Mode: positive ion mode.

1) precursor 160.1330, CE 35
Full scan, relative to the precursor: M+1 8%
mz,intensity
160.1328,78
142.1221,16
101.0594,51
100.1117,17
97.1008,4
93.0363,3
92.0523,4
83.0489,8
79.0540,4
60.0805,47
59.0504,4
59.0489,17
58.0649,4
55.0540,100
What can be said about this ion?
The ion is C8H18NO2+. Elutes at 5.2 min.
Annotated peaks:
  55.0540 C4H7+
  58.0649 C3H8N+
  59.0489 C3H7O+
  60.0805 C3H10N+
  79.0540 C6H7+ (C2H11NO2 lost)
  83.0489 C5H7O+ (C3H11NO lost)
  97.1008 C7H13+ (CH5NO2 lost)
  100.1117 C6H14N+ (C2H4O2 lost)
  101.0594 C5H9O2+ (C3H9N lost)
  142.1221 C8H16NO+ (H2O lost)
  160.1328 precursor

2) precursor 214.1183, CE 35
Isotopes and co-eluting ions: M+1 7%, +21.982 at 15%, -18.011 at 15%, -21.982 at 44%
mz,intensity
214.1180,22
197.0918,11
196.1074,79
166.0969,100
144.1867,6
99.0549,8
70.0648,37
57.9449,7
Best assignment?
Likely formula C9H15N3O3 ([M+H]+, ion C9H16N3O3+). Elutes at 5.3 min.
Annotated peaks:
  70.0648 C4H8N+
  99.0549 C4H7N2O+
  166.0969 C8H12N3O+ (CH4O2 lost)
  196.1074 C9H14N3O2+ (H2O lost)
  197.0918 C9H13N2O3+ (NH3 lost)
  214.1180 precursor

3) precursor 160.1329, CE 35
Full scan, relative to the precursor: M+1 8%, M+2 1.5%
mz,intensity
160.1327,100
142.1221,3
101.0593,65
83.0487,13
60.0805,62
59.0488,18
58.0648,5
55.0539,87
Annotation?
The ion is C8H18NO2+. Elutes at 5.3 min.
Annotated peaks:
  55.0539 C4H7+
  58.0648 C3H8N+
  59.0488 C3H7O+
  60.0805 C3H10N+
  83.0487 C5H7O+ (C3H11NO lost)
  101.0593 C5H9O2+ (C3H9N lost)
  160.1327 precursor

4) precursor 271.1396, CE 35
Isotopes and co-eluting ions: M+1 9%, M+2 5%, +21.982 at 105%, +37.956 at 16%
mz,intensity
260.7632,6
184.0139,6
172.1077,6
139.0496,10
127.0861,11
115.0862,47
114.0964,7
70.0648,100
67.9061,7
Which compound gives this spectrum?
Likely formula C11H18N4O4 ([M+H]+, ion C11H19N4O4+). Elutes at 5.3 min.
Annotated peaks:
  70.0648 C4H8N+
  115.0862 C5H11N2O+
  127.0861 C6H11N2O+
  139.0496 C6H7N2O2+
  172.1077 C7H14N3O2+ (C4H5NO2 lost)
Ranked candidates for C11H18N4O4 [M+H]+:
  CC(=O)NCC(=O)NCC(=O)N1CCCC1C(N)=O (in silico), p=0.19
  none of these, p=0.81

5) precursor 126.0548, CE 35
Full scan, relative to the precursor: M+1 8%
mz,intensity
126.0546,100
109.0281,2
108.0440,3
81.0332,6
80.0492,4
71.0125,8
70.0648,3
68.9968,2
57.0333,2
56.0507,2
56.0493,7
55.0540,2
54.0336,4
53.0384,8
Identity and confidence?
Likely formula C6H7NO2 ([M+H]+, ion C6H8NO2+). Elutes at 5.1 min.
Annotated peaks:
  53.0384 C4H5+ (C2H3NO2 lost)
  54.0336 C3H4N+ (C3H4O2 lost)
  55.0540 C4H7+ (C2HNO2 lost)
  56.0493 C3H6N+ (C3H2O2 lost)
  57.0333 C3H5O+ (C3H3NO lost)
  68.9968 C3HO2+ (C3H7N lost)
  70.0648 C4H8N+ (C2O2 lost)
  71.0125 C3H3O2+ (C3H5N lost)
  80.0492 C5H6N+ (CH2O2 lost)
  81.0332 C5H5O+ (CH3NO lost)
  108.0440 C6H6NO+ (H2O lost)
  109.0281 C6H5O2+ (NH3 lost)
  126.0546 precursor
Ranked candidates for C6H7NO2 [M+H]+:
  2-methyl-4H-1,4-oxazepin-5-one, CC1=CNC(=O)C=CO1, p=0.06
  Cc1occc(=O)c1N (in silico), p=0.04
  Cc1c(N)occc1=O (in silico), p=0.03
  none of these, p=0.87

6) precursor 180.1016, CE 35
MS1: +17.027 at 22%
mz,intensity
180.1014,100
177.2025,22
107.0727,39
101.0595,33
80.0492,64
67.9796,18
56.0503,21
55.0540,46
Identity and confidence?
The ion is C10H14NO2+. Elutes at 5.2 min.
Annotated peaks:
  55.0540 C4H7+
  56.0503 C3H6N+
  80.0492 C5H6N+
  101.0595 C5H9O2+ (C5H5N lost)
  107.0727 C7H9N+•
  180.1014 precursor
Ranked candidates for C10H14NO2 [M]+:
  carboxybutylpyridinium, O=C(O)CCCC[n+]1ccccc1, p=0.21
  none of these, p=0.79

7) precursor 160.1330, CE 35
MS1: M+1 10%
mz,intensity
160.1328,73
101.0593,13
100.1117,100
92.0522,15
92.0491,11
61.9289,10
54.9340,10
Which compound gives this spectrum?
The ion is C8H18NO2+. Class: Carboxylic acids and derivatives. Elutes at 5.1 min.
Annotated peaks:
  100.1117 C6H14N+ (C2H4O2 lost)
  101.0593 C5H9O2+ (C3H9N lost)
  160.1328 precursor

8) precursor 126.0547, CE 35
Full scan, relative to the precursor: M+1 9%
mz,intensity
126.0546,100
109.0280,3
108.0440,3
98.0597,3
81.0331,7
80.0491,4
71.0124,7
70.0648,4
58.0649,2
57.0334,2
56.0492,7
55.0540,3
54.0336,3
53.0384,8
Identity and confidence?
The ion is C6H8NO2+. Elutes at 5.2 min.
Annotated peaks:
  53.0384 C4H5+ (C2H3NO2 lost)
  54.0336 C3H4N+ (C3H4O2 lost)
  55.0540 C4H7+ (C2HNO2 lost)
  56.0492 C3H6N+ (C3H2O2 lost)
  57.0334 C3H5O+ (C3H3NO lost)
  70.0648 C4H8N+ (C2O2 lost)
  71.0124 C3H3O2+ (C3H5N lost)
  80.0491 C5H6N+ (CH2O2 lost)
  81.0331 C5H5O+ (CH3NO lost)
  98.0597 C5H8NO+ (CO lost)
  108.0440 C6H6NO+ (H2O lost)
  109.0280 C6H5O2+ (NH3 lost)
  126.0546 precursor

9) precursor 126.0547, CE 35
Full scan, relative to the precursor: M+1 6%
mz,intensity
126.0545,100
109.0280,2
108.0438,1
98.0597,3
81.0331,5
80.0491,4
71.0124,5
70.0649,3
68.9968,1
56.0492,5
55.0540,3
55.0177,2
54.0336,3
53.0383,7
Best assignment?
Likely formula C6H7NO2 ([M+H]+, ion C6H8NO2+). Elutes at 5.3 min.
Annotated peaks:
  53.0383 C4H5+ (C2H3NO2 lost)
  54.0336 C3H4N+ (C3H4O2 lost)
  55.0177 C3H3O+ (C3H5NO lost)
  55.0540 C4H7+ (C2HNO2 lost)
  56.0492 C3H6N+ (C3H2O2 lost)
  68.9968 C3HO2+ (C3H7N lost)
  70.0649 C4H8N+ (C2O2 lost)
  71.0124 C3H3O2+ (C3H5N lost)
  80.0491 C5H6N+ (CH2O2 lost)
  81.0331 C5H5O+ (CH3NO lost)
  98.0597 C5H8NO+ (CO lost)
  108.0438 C6H6NO+ (H2O lost)
  109.0280 C6H5O2+ (NH3 lost)
  126.0545 precursor
Ranked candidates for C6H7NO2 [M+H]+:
  2-methyl-4H-1,4-oxazepin-5-one, CC1=CNC(=O)C=CO1, p=0.06
  Cc1occc(=O)c1N (in silico), p=0.04
  Cc1c(N)occc1=O (in silico), p=0.03
  none of these, p=0.87

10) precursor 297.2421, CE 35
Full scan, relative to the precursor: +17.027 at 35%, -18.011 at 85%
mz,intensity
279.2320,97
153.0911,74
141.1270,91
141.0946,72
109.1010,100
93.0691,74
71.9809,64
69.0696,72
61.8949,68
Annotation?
The ion is C18H33O3+. Elutes at 5.2 min.
Annotated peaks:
  69.0696 C5H9+
  93.0691 C7H9+
  109.1010 C8H13+
  141.1270 C9H17O+
  153.0911 C9H13O2+
Ranked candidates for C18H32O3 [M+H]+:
  Pseudopyronine b, CCCCCCCC1CC(O)=C(CCCCCC)C(=O)O1, p=0.22
  none of these, p=0.78

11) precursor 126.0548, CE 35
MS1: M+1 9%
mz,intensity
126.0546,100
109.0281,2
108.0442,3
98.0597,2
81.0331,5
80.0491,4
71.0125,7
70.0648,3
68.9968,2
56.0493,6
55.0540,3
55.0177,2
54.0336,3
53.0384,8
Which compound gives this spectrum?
The ion is C6H8NO2+. Elutes at 5.2 min.
Annotated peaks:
  53.0384 C4H5+ (C2H3NO2 lost)
  54.0336 C3H4N+ (C3H4O2 lost)
  55.0177 C3H3O+ (C3H5NO lost)
  55.0540 C4H7+ (C2HNO2 lost)
  56.0493 C3H6N+ (C3H2O2 lost)
  68.9968 C3HO2+ (C3H7N lost)
  70.0648 C4H8N+ (C2O2 lost)
  71.0125 C3H3O2+ (C3H5N lost)
  80.0491 C5H6N+ (CH2O2 lost)
  81.0331 C5H5O+ (CH3NO lost)
  98.0597 C5H8NO+ (CO lost)
  108.0442 C6H6NO+ (H2O lost)
  109.0281 C6H5O2+ (NH3 lost)
  126.0546 precursor

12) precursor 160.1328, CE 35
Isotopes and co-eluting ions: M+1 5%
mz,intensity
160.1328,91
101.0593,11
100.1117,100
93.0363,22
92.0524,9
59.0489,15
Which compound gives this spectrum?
The ion is C8H18NO2+. Elutes at 5.1 min.
Annotated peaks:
  59.0489 C3H7O+
  100.1117 C6H14N+ (C2H4O2 lost)
  101.0593 C5H9O2+ (C3H9N lost)
  160.1328 precursor

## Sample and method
Organism: Homo sapiens
Mass spectrometer: Obitrap ID-X Tribrid
Material: tibial bone
Decomposition stage: Skeletonised
Method: HILIC, positive ESI, metabolomics
Time: 872 days post-mortem
Clinical group: deceased body donor
Data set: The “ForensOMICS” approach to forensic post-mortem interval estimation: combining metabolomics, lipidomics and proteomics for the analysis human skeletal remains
